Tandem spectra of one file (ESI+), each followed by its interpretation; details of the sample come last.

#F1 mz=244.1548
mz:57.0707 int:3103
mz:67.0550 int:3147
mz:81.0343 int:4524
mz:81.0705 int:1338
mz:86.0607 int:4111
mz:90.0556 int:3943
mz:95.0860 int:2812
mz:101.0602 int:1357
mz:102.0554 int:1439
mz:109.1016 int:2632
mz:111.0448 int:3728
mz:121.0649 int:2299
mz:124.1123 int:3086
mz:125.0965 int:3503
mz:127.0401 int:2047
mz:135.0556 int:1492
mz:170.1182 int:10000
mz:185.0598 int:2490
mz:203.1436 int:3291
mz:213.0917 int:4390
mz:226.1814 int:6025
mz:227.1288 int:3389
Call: Ion formula C12H22NO4+; adduct and structure open. Retention 13.8 min.
Peak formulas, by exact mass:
57.0707 C4H9+ (C8H13NO4 lost)
67.0550 C5H7+ (C7H15NO4 lost)
81.0343 C5H5O+ (C7H17NO3 lost)
81.0705 C6H9+ (C6H13NO4 lost)
86.0607 C4H8NO+ (C8H14O3 lost)
90.0556 C3H8NO2+ (C9H14O2 lost)
95.0860 C7H11+ (C5H11NO4 lost)
101.0602 C5H9O2+ (C7H13NO2 lost)
102.0554 C4H8NO2+ (C8H14O2 lost)
109.1016 C8H13+ (C4H9NO4 lost)
111.0448 C6H7O2+ (C6H15NO2 lost)
121.0649 C8H9O+ (C4H13NO3 lost)
124.1123 C8H14N+ (C4H8O4 lost)
125.0965 C8H13O+ (C4H9NO3 lost)
127.0401 C6H7O3+ (C6H15NO lost)
170.1182 C9H16NO2+ (C3H6O2 lost)
227.1288 C12H19O4+ (NH3 lost)

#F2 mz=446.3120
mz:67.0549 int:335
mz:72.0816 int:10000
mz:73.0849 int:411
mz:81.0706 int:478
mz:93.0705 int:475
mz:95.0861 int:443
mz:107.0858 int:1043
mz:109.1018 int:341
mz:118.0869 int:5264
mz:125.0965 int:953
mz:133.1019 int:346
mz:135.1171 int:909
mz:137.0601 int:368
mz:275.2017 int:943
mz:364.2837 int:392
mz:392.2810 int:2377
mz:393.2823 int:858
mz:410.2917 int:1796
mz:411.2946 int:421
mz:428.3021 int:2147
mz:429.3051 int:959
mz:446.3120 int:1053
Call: Ion C23H44NO7+, likely [M+H]+ of C23H43NO7; structure open. Retention 13.7 min.
Peak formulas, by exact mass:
72.0816 C4H10N+
81.0706 C6H9+
93.0705 C7H9+
95.0861 C7H11+
107.0858 C8H11+
118.0869 C5H12NO2+
125.0965 C8H13O+
135.1171 C10H15+
392.2810 C23H38NO4+ (3 H2O lost)
410.2917 C23H40NO5+ (2 H2O lost)
428.3021 C23H42NO6+ (H2O lost)
446.3120 C23H44NO7+ (precursor)

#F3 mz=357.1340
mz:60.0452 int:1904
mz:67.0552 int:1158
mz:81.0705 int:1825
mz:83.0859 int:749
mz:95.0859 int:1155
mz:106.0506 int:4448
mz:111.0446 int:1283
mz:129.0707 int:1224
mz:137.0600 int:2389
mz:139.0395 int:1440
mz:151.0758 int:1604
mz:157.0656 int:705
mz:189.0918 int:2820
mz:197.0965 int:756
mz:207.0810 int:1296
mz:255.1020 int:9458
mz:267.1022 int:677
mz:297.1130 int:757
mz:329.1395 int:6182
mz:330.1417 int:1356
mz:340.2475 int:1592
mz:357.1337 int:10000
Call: Ion formula C20H21O6+; adduct and structure open. Retention 13.7 min.
Peak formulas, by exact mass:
67.0552 C5H7+
81.0705 C6H9+
83.0859 C6H11+
95.0859 C7H11+
111.0446 C6H7O2+
129.0707 C10H9+
137.0600 C8H9O2+
139.0395 C7H7O3+
151.0758 C9H11O2+
157.0656 C11H9O+
189.0918 C12H13O2+ (C8H8O4 lost)
197.0965 C14H13O+ (C6H8O5 lost)
207.0810 C15H11O+ (C5H10O5 lost)
255.1020 C16H15O3+ (C4H6O3 lost)
267.1022 C17H15O3+ (C3H6O3 lost)
297.1130 C18H17O4+ (C2H4O2 lost)
329.1395 C19H21O5+ (CO lost)
357.1337 C20H21O6+ (precursor)
Structure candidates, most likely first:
Conidendrin, COc1cc(C2c3cc(O)c(OC)cc3CC3C(=O)OCC32)ccc1O as [M+H]+, p=0.18
Pluviatilol, COc1cc(C2OCC3C(c4ccc5c(c4)OCO5)OCC23)ccc1O as [M+H]+, p=0.04
Nortrachelogenin, COc1cc(CC2COC(=O)C2(O)Cc2ccc(O)c(OC)c2)ccc1O as [M+H-H2O]+, p=0.03
other, p=0.75

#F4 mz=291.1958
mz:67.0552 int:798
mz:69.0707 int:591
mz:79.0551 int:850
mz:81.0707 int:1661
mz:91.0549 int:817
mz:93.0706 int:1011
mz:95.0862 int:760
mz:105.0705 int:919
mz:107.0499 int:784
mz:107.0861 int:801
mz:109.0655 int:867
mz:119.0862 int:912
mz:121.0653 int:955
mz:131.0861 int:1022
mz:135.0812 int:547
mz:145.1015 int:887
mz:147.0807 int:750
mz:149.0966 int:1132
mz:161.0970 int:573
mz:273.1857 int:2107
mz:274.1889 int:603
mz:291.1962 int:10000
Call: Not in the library, but it fragments like 8-[3-oxo-2-[(E)-pent-2-enyl]cyclopenten-1-yl]octanoic acid (CCC=CCC1=C(CCCCCCCC(=O)O)CCC1=O) offset by -2.0157 = -H2. Ion C18H27O3+, neutral C18H26O3. Likely change: two fewer hydrogens (one more ring or double bond). Treat the relationship as a lead only. Retention 13.6 min.
Peak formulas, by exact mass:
79.0551 C6H7+
81.0707 C6H9+
91.0549 C7H7+
93.0706 C7H9+ (C11H18O3 lost)
95.0862 C7H11+ (C11H16O3 lost)
105.0705 C8H9+ (C10H18O3 lost)
107.0499 C7H7O+ (C11H20O2 lost)
107.0861 C8H11+ (C10H16O3 lost)
109.0655 C7H9O+ (C11H18O2 lost)
119.0862 C9H11+ (C9H16O3 lost)
121.0653 C8H9O+ (C10H18O2 lost)
131.0861 C10H11+ (C8H16O3 lost)
135.0812 C9H11O+ (C9H16O2 lost)
145.1015 C11H13+ (C7H14O3 lost)
147.0807 C10H11O+ (C8H16O2 lost)
149.0966 C10H13O+ (C8H14O2 lost)
161.0970 C11H13O+ (C7H14O2 lost)
273.1857 C18H25O2+ (H2O lost)
291.1962 C18H27O3+ (precursor)

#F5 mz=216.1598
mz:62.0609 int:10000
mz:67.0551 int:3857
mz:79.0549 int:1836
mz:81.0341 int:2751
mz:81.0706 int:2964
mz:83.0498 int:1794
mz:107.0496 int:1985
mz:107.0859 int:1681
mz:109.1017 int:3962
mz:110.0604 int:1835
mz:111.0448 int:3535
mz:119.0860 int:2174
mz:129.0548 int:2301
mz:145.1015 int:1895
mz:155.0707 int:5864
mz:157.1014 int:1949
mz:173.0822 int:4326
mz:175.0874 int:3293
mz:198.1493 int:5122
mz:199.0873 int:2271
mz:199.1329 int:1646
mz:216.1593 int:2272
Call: Ion C11H22NO3+, likely [M+H]+ of C11H21NO3; structure open. Retention 13.7 min.
Peak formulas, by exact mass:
62.0609 C2H8NO+ (C9H14O2 lost)
67.0551 C5H7+ (C6H15NO3 lost)
79.0549 C6H7+ (C5H15NO3 lost)
81.0341 C5H5O+ (C6H17NO2 lost)
81.0706 C6H9+ (C5H13NO3 lost)
83.0498 C5H7O+ (C6H15NO2 lost)
107.0496 C7H7O+ (C4H15NO2 lost)
107.0859 C8H11+ (C3H11NO3 lost)
109.1017 C8H13+ (C3H9NO3 lost)
110.0604 C6H8NO+ (C5H14O2 lost)
111.0448 C6H7O2+ (C5H15NO lost)
119.0860 C9H11+ (C2H11NO3 lost)
129.0548 C6H9O3+ (C5H13N lost)
145.1015 C11H13+ (H9NO3 lost)
198.1493 C11H20NO2+ (H2O lost)
216.1593 C11H22NO3+ (precursor)

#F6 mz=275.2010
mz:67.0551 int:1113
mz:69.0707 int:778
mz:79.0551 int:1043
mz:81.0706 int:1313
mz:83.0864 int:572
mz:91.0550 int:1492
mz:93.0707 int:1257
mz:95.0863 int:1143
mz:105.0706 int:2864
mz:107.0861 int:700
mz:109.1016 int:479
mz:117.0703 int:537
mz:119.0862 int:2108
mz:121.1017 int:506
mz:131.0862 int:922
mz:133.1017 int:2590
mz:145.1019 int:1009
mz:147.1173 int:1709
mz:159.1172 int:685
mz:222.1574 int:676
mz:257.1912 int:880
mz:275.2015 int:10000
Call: Ion formula C18H27O2+; adduct and structure open. Likely class: Fatty Acyls. Retention 13.8 min.
Peak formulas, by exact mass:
67.0551 C5H7+
69.0707 C5H9+
79.0551 C6H7+ (C12H20O2 lost)
81.0706 C6H9+ (C12H18O2 lost)
83.0864 C6H11+ (C12H16O2 lost)
91.0550 C7H7+ (C11H20O2 lost)
93.0707 C7H9+ (C11H18O2 lost)
95.0863 C7H11+ (C11H16O2 lost)
105.0706 C8H9+ (C10H18O2 lost)
107.0861 C8H11+ (C10H16O2 lost)
109.1016 C8H13+ (C10H14O2 lost)
117.0703 C9H9+ (C9H18O2 lost)
119.0862 C9H11+ (C9H16O2 lost)
121.1017 C9H13+ (C9H14O2 lost)
131.0862 C10H11+ (C8H16O2 lost)
133.1017 C10H13+ (C8H14O2 lost)
145.1019 C11H13+ (C7H14O2 lost)
147.1173 C11H15+ (C7H12O2 lost)
159.1172 C12H15+ (C6H12O2 lost)
257.1912 C18H25O+ (H2O lost)
275.2015 C18H27O2+ (precursor)

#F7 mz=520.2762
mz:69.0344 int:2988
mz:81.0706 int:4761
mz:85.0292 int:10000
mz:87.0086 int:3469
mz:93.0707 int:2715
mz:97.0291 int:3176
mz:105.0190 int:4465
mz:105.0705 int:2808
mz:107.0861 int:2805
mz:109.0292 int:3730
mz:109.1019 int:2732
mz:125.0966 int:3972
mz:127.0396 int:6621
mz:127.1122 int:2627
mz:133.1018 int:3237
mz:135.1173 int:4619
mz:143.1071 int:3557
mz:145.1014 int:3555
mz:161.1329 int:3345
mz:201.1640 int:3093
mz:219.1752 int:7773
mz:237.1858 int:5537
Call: Ion C24H42NO11+, likely [M+NH4]+ of C24H38O11; structure open. Retention 13.6 min.
Peak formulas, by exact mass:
69.0344 C4H5O+
81.0706 C6H9+
85.0292 C4H5O2+
87.0086 C3H3O3+
93.0707 C7H9+
97.0291 C5H5O2+
105.0190 C3H5O4+
105.0705 C8H9+
107.0861 C8H11+
109.0292 C6H5O2+
109.1019 C8H13+
125.0966 C8H13O+
127.0396 C6H7O3+
127.1122 C8H15O+
133.1018 C10H13+
135.1173 C10H15+
143.1071 C8H15O2+
145.1014 C11H13+
161.1329 C12H17+
201.1640 C15H21+
219.1752 C15H23O+
237.1858 C15H25O2+

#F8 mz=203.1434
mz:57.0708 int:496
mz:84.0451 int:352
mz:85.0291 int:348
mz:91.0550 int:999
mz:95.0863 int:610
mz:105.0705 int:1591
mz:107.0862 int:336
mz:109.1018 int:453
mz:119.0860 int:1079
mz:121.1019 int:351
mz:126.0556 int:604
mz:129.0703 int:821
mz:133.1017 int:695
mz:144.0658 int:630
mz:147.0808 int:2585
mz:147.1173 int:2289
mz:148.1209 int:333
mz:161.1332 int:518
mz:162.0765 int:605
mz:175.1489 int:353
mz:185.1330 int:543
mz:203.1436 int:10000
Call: Ion formula C14H19O+; adduct and structure open. Retention 13.5 min.
Peak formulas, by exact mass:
57.0708 C4H9+ (C10H10O lost)
91.0550 C7H7+ (C7H12O lost)
95.0863 C7H11+ (C7H8O lost)
105.0705 C8H9+ (C6H10O lost)
107.0862 C8H11+ (C6H8O lost)
109.1018 C8H13+ (C6H6O lost)
119.0860 C9H11+ (C5H8O lost)
121.1019 C9H13+ (C5H6O lost)
129.0703 C10H9+ (C4H10O lost)
133.1017 C10H13+ (C4H6O lost)
147.0808 C10H11O+ (C4H8 lost)
147.1173 C11H15+ (C3H4O lost)
161.1332 C12H17+ (C2H2O lost)
175.1489 C13H19+ (CO lost)
185.1330 C14H17+ (H2O lost)
203.1436 C14H19O+ (precursor)

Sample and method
Sample origin: Cyrtopodium glutiniferum
Mass spectrometer: Q Exactive Plus
Preparation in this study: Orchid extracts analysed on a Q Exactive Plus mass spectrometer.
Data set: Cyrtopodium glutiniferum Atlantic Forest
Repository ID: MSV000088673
